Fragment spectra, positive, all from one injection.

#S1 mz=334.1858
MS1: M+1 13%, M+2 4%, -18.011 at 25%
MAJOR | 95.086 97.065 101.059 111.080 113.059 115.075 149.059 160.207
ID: The ion is C15H28NO7+. Estimated probability 0.97. It comes off at 2.8 min. Energy setting: 30.
Annotated peaks: m/z 149.059 C9H9O2+ | m/z 115.075 C6H11O2+ | m/z 113.059 C6H9O2+ | m/z 111.080 C7H11O+ | m/z 101.059 C5H9O2+ | m/z 97.065 C6H9O+ | m/z 95.086 C7H11+

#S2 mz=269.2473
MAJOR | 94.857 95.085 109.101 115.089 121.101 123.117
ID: The ion is C17H33O2+. Estimated probability 0.91. It comes off at 2.8 min. Energy setting: 30.
Annotated peaks: m/z 123.117 C9H15+ | m/z 121.101 C9H13+ | m/z 109.101 C8H13+ | m/z 95.085 C7H11+

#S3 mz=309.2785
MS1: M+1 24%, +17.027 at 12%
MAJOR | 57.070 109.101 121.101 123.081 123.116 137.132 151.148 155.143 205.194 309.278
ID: The ion is C20H37O2+. Estimated probability 1.00. It comes off at 2.8 min. Energy setting: 30.
Annotated peaks: m/z 309.278 precursor | m/z 205.194 C15H25+ | m/z 155.143 C10H19O+ | m/z 151.148 C11H19+ | m/z 137.132 C10H17+ | m/z 123.116 C9H15+ | m/z 123.081 C8H11O+ | m/z 121.101 C9H13+ | m/z 109.101 C8H13+ | m/z 57.070 C4H9+

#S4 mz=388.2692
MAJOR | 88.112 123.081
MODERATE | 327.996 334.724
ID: The ion is C20H38NO6+. Estimated probability 0.90. It comes off at 2.8 min. Energy setting: 30.
Annotated peaks: m/z 123.081 C8H11O+ | m/z 88.112 C5H14N+

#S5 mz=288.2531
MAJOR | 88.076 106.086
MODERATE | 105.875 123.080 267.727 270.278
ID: The ion is C16H34NO3+. Estimated probability 1.00. It comes off at 2.8 min. Energy setting: 30.
Annotated peaks: m/z 123.080 C8H11O+ | m/z 106.086 C4H12NO2+ | m/z 88.076 C4H10NO+
Chance of each structure: Lauryl diethanolamide, CCCCCCCCCCCC(=O)N(CCO)CCO as [M+H]+ (0.26) | CCCCCCCCCCCC(=O)OCC=CCO as [M+NH4]+ (in silico) (0.06) | oxolan-3-yl dodecanoate, CCCCCCCCCCCC(=O)OC1CCOC1 as [M+NH4]+ (0.03) | none of these (0.65)

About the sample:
Source: Caenorhabditis elegans
Mass spectrometer: Thermo Orbitrap ID-X Tribrid
Study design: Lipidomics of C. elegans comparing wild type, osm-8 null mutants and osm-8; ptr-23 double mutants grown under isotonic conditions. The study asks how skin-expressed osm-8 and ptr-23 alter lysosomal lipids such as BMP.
Genotype: osm-8(dr170) mutant
Material: whole worms (day 1 adults)
Method: positive mode lipidomics, C18
Medium: NGM plates with OP50, 51 mM NaCl
Time: day 1 adult
Study: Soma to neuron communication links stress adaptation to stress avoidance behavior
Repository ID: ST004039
